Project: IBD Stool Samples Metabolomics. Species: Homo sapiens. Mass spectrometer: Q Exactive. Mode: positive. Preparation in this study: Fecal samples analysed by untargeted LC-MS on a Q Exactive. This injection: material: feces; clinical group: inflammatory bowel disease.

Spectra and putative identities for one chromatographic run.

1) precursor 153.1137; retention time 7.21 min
112.087:100[C5H10N3+ (loss of C2H3N)] 153.114:69[C7H13N4+ (precursor)] 111.092:39[C6H11N2+ (loss of CH2N2)] 110.072:38[C5H8N3+ (loss of C2H5N)] 111.079:32 136.087:30[C7H10N3+ (loss of NH3)] 70.065:25[C4H8N+ (loss of C3H5N3)] 95.061:22[C5H7N2+ (loss of C2H6N2)] 85.076:15[C4H9N2+ (loss of C3H4N2)] 71.061:11[C3H7N2+ (loss of C4H6N2)] 109.076:9[C6H9N2+ (loss of CH4N2)] 68.050:8[C4H6N+ (loss of C3H7N3)] 97.076:8[C5H9N2+ (loss of C2H4N2)] 113.090:8
ID: The ion is C7H13N4+. Estimated probability 1.00.

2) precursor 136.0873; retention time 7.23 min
136.087:100[C7H10N3+ (precursor)] 95.060:58[C5H7N2+ (loss of C2H3N)] 109.076:41[C6H9N2+ (loss of HCN)] 96.056:31[C4H6N3+ (loss of C3H4)] 96.068:25 111.055:22 68.050:17[C4H6N+ (loss of C3H4N2)] 55.042:14 56.050:13[C3H6N+ (loss of C4H4N2)] 93.045:13[C5H5N2+ (loss of C2H5N)] 134.072:13 94.053:9[C5H6N2+•] 107.086:8 110.071:8[C5H8N3+ (loss of C2H2)]
ID: The ion is C7H10N3+. Estimated probability 0.94.

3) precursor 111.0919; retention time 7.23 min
111.092:100[C6H11N2+ (precursor)] 70.066:48[C4H8N+ (loss of C2H3N)] 83.061:25[C4H7N2+ (loss of C2H4)] 88.004:25 69.045:23[C3H5N2+ (loss of C3H6)] 71.061:18[C3H7N2+ (loss of C3H4)] 97.010:16 95.060:12[C5H7N2+ (loss of CH4)] 68.050:11[C4H6N+ (loss of C2H5N)] 85.076:9[C4H9N2+ (loss of C2H2)] 89.002:9 98.007:7 54.034:4[C3H4N+ (loss of C3H7N)] 94.065:4[C6H8N+ (loss of NH3)]
ID: The ion is C6H11N2+. Estimated probability 1.00.

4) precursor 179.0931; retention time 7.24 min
137.083:100[C6H9N4+ (loss of C2H2O)] 95.060:22[C5H7N2+ (loss of C3H4N2O)] 179.093:20[C8H11N4O+ (precursor)] 135.117:14 138.086:8 138.103:7 136.087:7[C7H10N3+ (loss of HNCO)] 139.098:7 97.076:6[C5H9N2+ (loss of C3H2N2O)] 110.071:5[C5H8N3+ (loss of C3H3NO)] 161.082:5[C8H9N4+ (loss of H2O)] 96.056:5[C4H6N3+ (loss of C4H5NO)] 123.081:4 120.056:4[C6H6N3+ (loss of C2H5NO)]
ID: The ion is C8H11N4O+. Estimated probability 0.96.

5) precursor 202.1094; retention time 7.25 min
161.082:100[C8H9N4+ (loss of C2H3N)] 202.109:35[C10H12N5+ (precursor)] 128.144:27 120.056:18[C6H6N3+ (loss of C4H6N2)] 179.093:15 93.045:11[C5H5N2+ (loss of C5H7N3)] 175.098:9[C9H11N4+ (loss of HCN)] 79.029:9[C4H3N2+ (loss of C6H9N3)] 121.064:7 91.890:7 136.087:6[C7H10N3+ (loss of C3H2N2)] 134.072:6[C7H8N3+ (loss of C3H4N2)] 95.061:5[C5H7N2+ (loss of C5H5N3)] 95.086:5
ID: The ion is C10H12N5+. Estimated probability 0.98.

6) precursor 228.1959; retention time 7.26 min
95.086:100[C7H11+ (loss of C6H15NO2)] 175.149:73[C13H19+ (loss of 2 H2O + NH3)] 109.101:67[C8H13+ (loss of C5H13NO2)] 83.086:44[C6H11+ (loss of C7H15NO2)] 81.070:43[C6H9+ (loss of C7H17NO2)] 67.055:34[C5H7+ (loss of C8H19NO2)] 193.159:28[C13H21O+ (loss of H2O + NH3)] 97.101:27[C7H13+ (loss of C6H13NO2)] 69.070:22[C5H9+ (loss of C8H17NO2)] 119.086:21[C9H11+ (loss of C4H15NO2)] 55.055:21[C4H7+ (loss of C9H19NO2)] 133.102:20[C10H13+ (loss of C3H13NO2)] 111.081:16[C7H11O+ (loss of C6H15NO)] 147.117:16[C11H15+ (loss of C2H11NO2)]
ID: The ion is C13H26NO2+. Estimated probability 1.00.

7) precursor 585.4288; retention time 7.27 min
109.101:100[C8H13+] 119.086:37[C9H11+] 133.102:27[C10H13+] 145.102:23[C11H13+] 107.086:22[C8H11+] 95.086:22[C7H11+] 93.070:20[C7H9+] 159.117:19[C12H15+] 81.070:18 121.101:17[C9H13+] 157.101:16[C12H13+] 105.070:16[C8H9+] 175.149:14[C13H19+] 135.117:13[C10H15+]
ID: Tentative: Antheraxanthin (C40H56O3, [M+H]+), CC(C=CC=C(C)C=CC1=C(C)CC(O)CC1(C)C)=CC=CC=C(C)C=CC=C(C)C=CC12OC1(C)CC(O)CC2(C)C, or a close isomer.

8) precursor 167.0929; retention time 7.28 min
125.082:100[C5H9N4+ (loss of C2H2O)] 124.087:28[C6H10N3+ (loss of HNCO)] 167.093:13[C7H11N4O+ (precursor)] 109.076:8[C6H9N2+ (loss of CH2N2O)] 150.103:6 126.086:6 111.092:5[C6H11N2+ (loss of CN2O)] 59.061:4[C2H7N2+ (loss of C5H4N2O)] 126.103:4 122.072:3 83.061:3 109.065:3 89.060:3 125.108:2
ID: Ion C7H11N4O+, likely [M+H]+ of C7H10N4O; structure open. Estimated probability 0.94.
Structure candidates for C7H10N4O [M+H]+, most likely first: CC(=O)Nc1nc(C)nc(C)n1 (in silico): 6%; CC(=O)Nc1nnc(C)c(C)n1 (in silico): 5%; N-[6-(methylamino)pyrimidin-4-yl]acetamide, CNc1cc(NC(C)=O)ncn1: 4%; something else: 85%

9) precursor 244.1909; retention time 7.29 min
226.180:100[C13H24NO2+ (loss of H2O)] 163.148:39[C12H19+ (loss of CH7NO3)] 83.086:24[C6H11+ (loss of C7H15NO3)] 81.070:23[C6H9+ (loss of C7H17NO3)] 180.175:21[C12H22N+ (loss of CH2O2 + H2O)] 181.159:20[C12H21O+ (loss of CH5NO2)] 97.101:17[C7H13+ (loss of C6H13NO3)] 95.086:17[C7H11+ (loss of C6H15NO3)] 69.070:14[C5H9+ (loss of C8H17NO3)] 107.086:13[C8H11+ (loss of C5H15NO3)] 208.170:12[C13H22NO+ (loss of 2 H2O)] 227.184:11 121.102:10[C9H13+ (loss of C4H13NO3)] 55.055:10[C4H7+ (loss of C9H19NO3)]
ID: Ion C13H26NO3+, likely [M+H]+ of C13H25NO3; structure open. Estimated probability 0.96.
Structure candidates for C13H25NO3 [M+H]+, most likely first: 13-amino-13-oxotridecanoic acid, NC(=O)CCCCCCCCCCCC(=O)O (in silico): 21%; something else: 79%

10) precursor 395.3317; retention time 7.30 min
289.253:100[C20H33O+ (loss of C8H10)] 395.331:41[C28H43O+ (precursor)] 119.086:26[C9H11+] 95.086:25[C7H11+] 290.256:22 109.101:20[C8H13+] 145.102:17[C11H13+] 107.086:17[C8H11+] 81.070:15[C6H9+] 121.101:15[C9H13+] 177.128:14[C12H17O+] 69.070:14[C5H9+] 159.117:14[C12H15+] 83.086:14[C6H11+]
ID: Best ion formula, uncertain: C28H43O+. Estimated probability 0.67.

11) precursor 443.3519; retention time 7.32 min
165.091:100[C10H13O2+] 317.248:80[C21H33O2+ (loss of C8H14O)] 69.070:59[C5H9+] 109.101:51[C8H13+] 95.086:46[C7H11+] 81.070:37[C6H9+] 425.342:35[C29H45O2+ (loss of H2O)] 343.300:34[C24H39O+ (loss of C5H8O2)] 101.060:30[C5H9O2+] 83.086:27[C6H11+] 443.355:25[C29H47O3+ (precursor)] 107.086:23[C8H11+] 147.117:21[C11H15+] 93.070:20[C7H9+]
ID: The ion is C29H47O3+. Estimated probability 0.98.

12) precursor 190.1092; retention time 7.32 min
149.082:100[C7H9N4+ (loss of C2H3N)] 67.029:31[C3H3N2+ (loss of C6H9N3)] 148.087:30[C8H10N3+ (loss of CH2N2)] 190.109:26[C9H12N5+ (precursor)] 107.060:21[C6H7N2+ (loss of C3H5N3)] 80.050:16[C5H6N+ (loss of C4H6N4)] 108.056:12[C5H6N3+ (loss of C4H6N2)] 173.082:11[C9H9N4+ (loss of NH3)] 124.087:11[C6H10N3+ (loss of C3H2N2)] 110.071:10[C5H8N3+ (loss of C4H4N2)] 119.049:9 150.091:8 122.072:7[C6H8N3+ (loss of C3H4N2)] 109.064:7
ID: The ion is C9H12N5+. Estimated probability 0.99.

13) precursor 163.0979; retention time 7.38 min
122.072:100[C6H8N3+ (loss of C2H3N)] 163.098:80[C8H11N4+ (precursor)] 82.053:47 123.079:45[C6H9N3+•] 81.045:44[C4H5N2+ (loss of C4H6N2)] 136.087:37[C7H10N3+ (loss of HCN)] 54.034:37[C3H4N+ (loss of C5H7N3)] 140.082:15 97.076:14[C5H9N2+ (loss of C3H2N2)] 121.064:11[C6H7N3+•] 95.060:8[C5H7N2+ (loss of C3H4N2)] 123.075:7 124.087:6[C6H10N3+ (loss of C2HN)] 80.037:5
ID: The ion is C8H11N4+. Estimated probability 1.00.

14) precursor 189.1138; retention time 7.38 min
149.082:100[C7H9N4+ (loss of C3H4)] 148.087:86[C8H10N3+ (loss of C2H3N)] 107.061:65[C6H7N2+ (loss of C4H6N2)] 67.029:52[C3H3N2+ (loss of C7H10N2)] 189.114:37[C10H13N4+ (precursor)] 66.034:13[C4H4N+ (loss of C6H9N3)] 80.050:13[C5H6N+ (loss of C5H7N3)] 124.087:11[C6H10N3+ (loss of C4H3N)] 173.083:10[C9H9N4+ (loss of CH4)] 147.067:10[C7H7N4+ (loss of C3H6)] 147.080:10 108.056:9[C5H6N3+ (loss of C5H7N)] 106.053:9 122.072:7[C6H8N3+ (loss of C4H5N)]
ID: The ion is C10H13N4+. Estimated probability 0.97.

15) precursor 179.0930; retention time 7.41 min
137.083:100[C6H9N4+ (loss of C2H2O)] 95.060:26[C5H7N2+ (loss of C3H4N2O)] 179.093:21[C8H11N4O+ (precursor)] 161.082:8[C8H9N4+ (loss of H2O)] 138.086:7 110.072:6[C5H8N3+ (loss of C3H3NO)] 136.087:5[C7H10N3+ (loss of HNCO)] 138.103:5 97.076:5[C5H9N2+ (loss of C3H2N2O)] 68.050:5[C4H6N+ (loss of C4H5N3O)] 96.056:5[C4H6N3+ (loss of C4H5NO)] 120.056:4[C6H6N3+ (loss of C2H5NO)] 112.087:4[C5H10N3+ (loss of C3HNO)] 139.098:4
ID: The ion is C8H11N4O+. Estimated probability 0.96.

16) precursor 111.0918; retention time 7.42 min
111.092:100[C6H11N2+ (precursor)] 70.065:30[C4H8N+ (loss of C2H3N)] 83.061:27[C4H7N2+ (loss of C2H4)] 71.061:22[C3H7N2+ (loss of C3H4)] 69.045:21[C3H5N2+ (loss of C3H6)] 68.050:14[C4H6N+ (loss of C2H5N)] 95.060:12[C5H7N2+ (loss of CH4)] 70.053:8 85.076:8[C4H9N2+ (loss of C2H2)] 54.034:6[C3H4N+ (loss of C3H7N)] 81.045:5[C4H5N2+ (loss of C2H6)] 56.050:4[C3H6N+ (loss of C3H5N)] 109.076:4 94.065:4[C6H8N+ (loss of NH3)]
ID: The ion is C6H11N2+. Estimated probability 1.00.

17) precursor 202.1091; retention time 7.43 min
161.082:100[C8H9N4+ (loss of C2H3N)] 202.109:34[C10H12N5+ (precursor)] 120.056:21[C6H6N3+ (loss of C4H6N2)] 179.093:17 79.029:9[C4H3N2+ (loss of C6H9N3)] 93.045:8[C5H5N2+ (loss of C5H7N3)] 162.086:8 128.144:6 163.098:4[C8H11N4+ (loss of C2HN)] 175.098:4 134.072:4 122.072:4 121.064:4 136.087:3
ID: The ion is C10H12N5+. Estimated probability 0.99.

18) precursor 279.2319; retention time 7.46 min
95.086:100[C7H11+ (loss of C11H20O2)] 81.070:92[C6H9+ (loss of C12H22O2)] 67.055:62[C5H7+] 109.101:37[C8H13+ (loss of C10H18O2)] 279.232:34[C18H31O2+ (precursor)] 123.117:23[C9H15+ (loss of C9H16O2)] 137.133:13[C10H17+ (loss of C8H14O2)] 121.102:11[C9H13+ (loss of C9H18O2)] 173.133:11 69.070:9[C5H9+] 135.117:8[C10H15+ (loss of C8H16O2)] 82.073:8 107.086:8[C8H11+ (loss of C10H20O2)] 149.024:8
ID: The ion is C18H31O2+. Likely class: Fatty Acyls. Estimated probability 1.00.

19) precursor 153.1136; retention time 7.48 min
112.087:100[C5H10N3+ (loss of C2H3N)] 153.114:75[C7H13N4+ (precursor)] 110.072:56[C5H8N3+ (loss of C2H5N)] 111.079:44 111.092:44[C6H11N2+ (loss of CH2N2)] 136.087:38[C7H10N3+ (loss of NH3)] 95.060:30[C5H7N2+ (loss of C2H6N2)] 70.065:28[C4H8N+ (loss of C3H5N3)] 85.076:18[C4H9N2+ (loss of C3H4N2)] 122.072:16[C6H8N3+ (loss of CH5N)] 109.076:16[C6H9N2+ (loss of CH4N2)] 97.076:14[C5H9N2+ (loss of C2H4N2)] 71.061:13[C3H7N2+ (loss of C4H6N2)] 68.050:9[C4H6N+ (loss of C3H7N3)]
ID: The ion is C7H13N4+. Estimated probability 0.98.

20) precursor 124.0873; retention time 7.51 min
124.087:100[C6H10N3+ (precursor)] 83.061:27[C4H7N2+ (loss of C2H3N)] 81.045:18[C4H5N2+ (loss of C2H5N)] 82.053:18 107.061:4[C6H7N2+ (loss of NH3)] 54.034:2[C3H4N+ (loss of C3H6N2)] 68.050:1[C4H6N+ (loss of C2H4N2)] 56.050:1[C3H6N+ (loss of C3H4N2)] 96.068:1 95.060:1 84.064:1 97.076:1 84.045:1 66.034:1
ID: The ion is C6H10N3+. Estimated probability 1.00.

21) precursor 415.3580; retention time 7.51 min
109.101:100[C8H13+] 107.086:79[C8H11+] 397.347:64[C28H45O+ (loss of H2O)] 95.086:35[C7H11+] 119.086:34[C9H11+] 379.336:29[C28H43+ (loss of 2 H2O)] 171.117:28[C13H15+] 147.117:23[C11H15+] 291.268:21 81.070:20[C6H9+] 133.101:18[C10H13+] 398.350:17 67.055:16[C5H7+] 173.133:15[C13H17+]
ID: Ion C28H47O2+, likely [M+H]+ of C28H46O2; structure open. Estimated probability 0.84.

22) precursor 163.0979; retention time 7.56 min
122.072:100[C6H8N3+ (loss of C2H3N)] 163.098:70[C8H11N4+ (precursor)] 123.079:42[C6H9N3+•] 82.053:41 54.034:40[C3H4N+ (loss of C5H7N3)] 81.045:39[C4H5N2+ (loss of C4H6N2)] 136.087:35[C7H10N3+ (loss of HCN)] 97.076:13[C5H9N2+ (loss of C3H2N2)] 140.082:13 121.064:10 95.060:9[C5H7N2+ (loss of C3H4N2)] 123.075:6 80.037:6 124.087:5[C6H10N3+ (loss of C2HN)]
ID: The ion is C8H11N4+. Estimated probability 1.00.

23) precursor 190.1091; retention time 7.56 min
149.083:100[C7H9N4+ (loss of C2H3N)] 67.029:60[C3H3N2+ (loss of C6H9N3)] 148.087:27[C8H10N3+ (loss of CH2N2)] 107.061:17[C6H7N2+ (loss of C3H5N3)] 190.109:11[C9H12N5+ (precursor)] 80.050:10[C5H6N+ (loss of C4H6N4)] 108.056:9[C5H6N3+ (loss of C4H6N2)] 124.087:9[C6H10N3+ (loss of C3H2N2)] 85.040:7 150.086:6 141.054:6 173.083:5[C9H9N4+ (loss of NH3)] 108.064:4 150.103:4
ID: The ion is C9H12N5+. Estimated probability 0.99.

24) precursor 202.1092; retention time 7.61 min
161.082:100[C8H9N4+ (loss of C2H3N)] 202.109:35[C10H12N5+ (precursor)] 120.056:25[C6H6N3+ (loss of C4H6N2)] 179.093:17 93.045:12[C5H5N2+ (loss of C5H7N3)] 79.029:12[C4H3N2+ (loss of C6H9N3)] 162.086:10 134.072:6[C7H8N3+ (loss of C3H4N2)] 121.064:5 122.071:5[C6H8N3+ (loss of C4H4N2)] 128.144:5 175.098:5[C9H11N4+ (loss of HCN)] 163.098:4[C8H11N4+ (loss of C2HN)] 124.087:3
ID: The ion is C10H12N5+. Estimated probability 0.99.

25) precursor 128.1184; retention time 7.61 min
111.092:100[C6H11N2+ (loss of NH3)] 70.065:47[C4H8N+ (loss of C2H6N2)] 85.076:28[C4H9N2+ (loss of C2H5N)] 128.118:17[C6H14N3+ (precursor)] 59.061:14[C2H7N2+ (loss of C4H7N)] 112.095:8 60.045:6 84.081:5[C5H10N+ (loss of CH4N2)] 83.061:4[C4H7N2+ (loss of C2H7N)] 72.081:3 87.092:3 86.060:3 58.066:3 97.076:2
ID: The ion is C6H14N3+. Estimated probability 1.00.
Structure candidates for C6H13N3 [M+H]+, most likely first: 2-(2-methyl-4,5-dihydroimidazol-1-yl)ethanamine, CC1=NCCN1CCN: 10%; something else: 90%

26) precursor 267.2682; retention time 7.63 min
57.070:100[C4H9+] 71.086:66[C5H11+ (loss of C13H24O)] 95.086:59[C7H11+ (loss of C11H24O)] 81.070:41[C6H9+ (loss of C12H26O)] 85.101:38[C6H13+ (loss of C12H22O)] 67.055:31[C5H7+] 83.086:28[C6H11+ (loss of C12H24O)] 69.070:27[C5H9+ (loss of C13H26O)] 109.101:24[C8H13+ (loss of C10H22O)] 97.101:20[C7H13+ (loss of C11H22O)] 55.055:17[C4H7+] 123.117:8[C9H15+ (loss of C9H20O)] 72.089:7 111.117:7[C8H15+ (loss of C10H20O)]
ID: The ion is C18H35O+. Likely class: Fatty Acyls. Estimated probability 1.00.

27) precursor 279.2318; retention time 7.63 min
95.086:100[C7H11+ (loss of C11H20O2)] 81.070:91[C6H9+ (loss of C12H22O2)] 67.055:64[C5H7+] 109.101:47[C8H13+ (loss of C10H18O2)] 279.232:31[C18H31O2+ (precursor)] 123.117:23[C9H15+ (loss of C9H16O2)] 69.070:21[C5H9+] 137.133:13[C10H17+ (loss of C8H14O2)] 97.101:13[C7H13+ (loss of C11H18O2)] 93.070:11[C7H9+ (loss of C11H22O2)] 83.086:11[C6H11+ (loss of C12H20O2)] 57.070:10[C4H9+] 107.086:10[C8H11+ (loss of C10H20O2)] 173.133:10
ID: The ion is C18H31O2+. Likely class: Fatty Acyls. Possibly formed in the source. Estimated probability 1.00.

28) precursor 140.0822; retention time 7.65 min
98.071:100[C4H8N3+ (loss of C2H2O)] 122.072:48[C6H8N3+ (loss of H2O)] 140.082:39[C6H10N3O+ (precursor)] 99.055:16[C4H7N2O+ (loss of C2H3N)] 95.060:13[C5H7N2+ (loss of CH3NO)] 58.029:11[C2H4NO+ (loss of C4H6N2)] 97.076:7[C5H9N2+ (loss of HNCO)] 108.068:6 71.061:6[C3H7N2+ (loss of C3H3NO)] 123.092:6 56.050:6[C3H6N+ (loss of C3H4N2O)] 99.092:6 100.051:6[C3H6N3O+ (loss of C3H4)] 81.045:6[C4H5N2+ (loss of C2H5NO)]
ID: Ion C6H10N3O+, likely [M+H]+ of C6H9N3O; structure open. Estimated probability 0.85.

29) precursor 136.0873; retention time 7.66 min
136.087:100[C7H10N3+ (precursor)] 95.060:55[C5H7N2+ (loss of C2H3N)] 109.076:40[C6H9N2+ (loss of HCN)] 96.068:35 96.056:23[C4H6N3+ (loss of C3H4)] 111.056:22 93.045:16[C5H5N2+ (loss of C2H5N)] 134.072:15 55.042:14 56.050:11[C3H6N+ (loss of C4H4N2)] 68.050:11[C4H6N+ (loss of C3H4N2)] 94.053:11[C5H6N2+•] 108.068:8[C6H8N2+•] 54.034:7[C3H4N+ (loss of C4H6N2)]
ID: The ion is C7H10N3+. Estimated probability 0.94.

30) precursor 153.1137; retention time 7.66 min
112.087:100[C5H10N3+ (loss of C2H3N)] 153.114:60[C7H13N4+ (precursor)] 111.079:55 136.087:43[C7H10N3+ (loss of NH3)] 110.071:42[C5H8N3+ (loss of C2H5N)] 111.092:38[C6H11N2+ (loss of CH2N2)] 95.060:31[C5H7N2+ (loss of C2H6N2)] 70.065:22[C4H8N+ (loss of C3H5N3)] 122.072:17[C6H8N3+ (loss of CH5N)] 109.076:15[C6H9N2+ (loss of CH4N2)] 85.076:14[C4H9N2+ (loss of C3H4N2)] 97.076:14[C5H9N2+ (loss of C2H4N2)] 83.061:13[C4H7N2+ (loss of C3H6N2)] 71.061:13[C3H7N2+ (loss of C4H6N2)]
ID: The ion is C7H13N4+. Estimated probability 0.98.

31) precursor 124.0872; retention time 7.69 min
124.087:100[C6H10N3+ (precursor)] 83.061:28[C4H7N2+ (loss of C2H3N)] 82.053:24 81.045:24[C4H5N2+ (loss of C2H5N)] 107.061:4[C6H7N2+ (loss of NH3)] 54.034:3[C3H4N+ (loss of C3H6N2)] 56.050:2[C3H6N+ (loss of C3H4N2)] 68.050:2[C4H6N+ (loss of C2H4N2)] 95.061:1[C5H7N2+ (loss of CH3N)] 97.076:1 84.064:1 85.076:1 96.068:1 66.034:1
ID: The ion is C6H10N3+. Estimated probability 1.00.

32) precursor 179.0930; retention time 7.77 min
137.083:100[C6H9N4+ (loss of C2H2O)] 179.093:23[C8H11N4O+ (precursor)] 95.060:22[C5H7N2+ (loss of C3H4N2O)] 81.045:14[C4H5N2+ (loss of C4H6N2O)] 161.082:13[C8H9N4+ (loss of H2O)] 138.103:9 110.071:8[C5H8N3+ (loss of C3H3NO)] 136.087:8[C7H10N3+ (loss of HNCO)] 138.086:7 68.050:7[C4H6N+ (loss of C4H5N3O)] 96.056:7[C4H6N3+ (loss of C4H5NO)] 122.071:7[C6H8N3+ (loss of C2H3NO)] 120.056:6[C6H6N3+ (loss of C2H5NO)] 139.098:5
ID: The ion is C8H11N4O+. Estimated probability 0.96.

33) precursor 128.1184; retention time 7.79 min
111.092:100[C6H11N2+ (loss of NH3)] 70.065:26[C4H8N+ (loss of C2H6N2)] 128.119:16[C6H14N3+ (precursor)] 85.076:12 59.061:9 112.095:7 84.081:6[C5H10N+ (loss of CH4N2)] 60.045:4 83.061:4[C4H7N2+ (loss of C2H7N)] 58.066:3[C3H8N+ (loss of C3H6N2)] 82.065:3[C5H8N+ (loss of CH6N2)] 97.076:3[C5H9N2+ (loss of CH5N)] 87.092:2 86.060:2
ID: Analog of 1-Methylhistamine (Cn1cnc(CCN)c1); mass difference +2.0157, +H2. Likely C6H13N3, observed as [M+H]+. The scaffold is a hypothesis.
